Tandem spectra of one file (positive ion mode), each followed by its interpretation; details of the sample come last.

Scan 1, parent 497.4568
55.0296 2
55.0552 5 C4H7+
57.0708 86 C4H9+
59.0613 6
69.0706 2
71.0863 100 C5H11+
73.0293 4
83.0499 14 C5H7O+
85.1019 76 C6H13+
87.0448 5 C4H7O2+
99.1175 14 C7H15+
101.0602 49 C5H9O2+
111.0445 37 C6H7O2+
111.1172 4
113.1328 5 C8H17+
129.0549 55 C6H9O3+
130.0582 3
147.0652 44 C6H11O4+
285.2470 3
297.2430 15 C18H33O3+
311.2575 19 C19H35O3+
315.2518 4
326.1534 3
329.2701 4
436.9097 3
ID: Ion formula C31H61O4+; adduct and structure open. Likely class: Fatty Acyls. tR 177 s.

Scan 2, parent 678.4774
57.0707 14 C4H9+
59.0614 23
71.0865 47 C5H11+
87.0448 14 C4H7O2+
89.0604 100 C4H9O2+
91.9304 24
104.1074 25
121.0650 16 C8H9O+
133.0864 63 C6H13O3+
162.9946 5
177.1117 15 C8H17O4+
204.7900 7
247.2061 33 C17H27O+
291.2333 25 C19H31O2+
313.7568 6
347.0554 7
400.4799 7
537.9307 7
612.3315 7
661.4520 61 C35H65O11+
678.4786 73 C35H68NO11+ (precursor)
ID: Ion formula C35H68NO11+; adduct and structure open. tR 180 s.

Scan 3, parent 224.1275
57.0706 1
58.0660 13 C3H8N+
60.0817 7 C3H10N+
73.0292 1
79.0550 13 C6H7+
80.9489 1
82.0848 1
91.0549 7 C7H7+
91.9301 1
93.0705 45 C7H9+
95.0494 1
102.1283 1
119.0499 3 C8H7O+
121.0653 25 C8H9O+
122.0686 1
149.0234 5
160.0456 1
165.0548 51 C9H9O3+
183.0925 4
224.1282 100 C12H18NO3+ (precursor)
ID: Ion formula C12H18NO3+; adduct and structure open. tR 181 s.
Chance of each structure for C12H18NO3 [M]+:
tyrosine betaine, C[N+](C)(C)C(Cc1ccc(O)cc1)C(=O)O: 10%
C[N+](C)(C)CC(OC(=O)O)c1ccccc1 (in silico): 5%
none of these: 85%

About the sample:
Sample origin: Homo sapiens
MS platform: Q-Exactive
Preparation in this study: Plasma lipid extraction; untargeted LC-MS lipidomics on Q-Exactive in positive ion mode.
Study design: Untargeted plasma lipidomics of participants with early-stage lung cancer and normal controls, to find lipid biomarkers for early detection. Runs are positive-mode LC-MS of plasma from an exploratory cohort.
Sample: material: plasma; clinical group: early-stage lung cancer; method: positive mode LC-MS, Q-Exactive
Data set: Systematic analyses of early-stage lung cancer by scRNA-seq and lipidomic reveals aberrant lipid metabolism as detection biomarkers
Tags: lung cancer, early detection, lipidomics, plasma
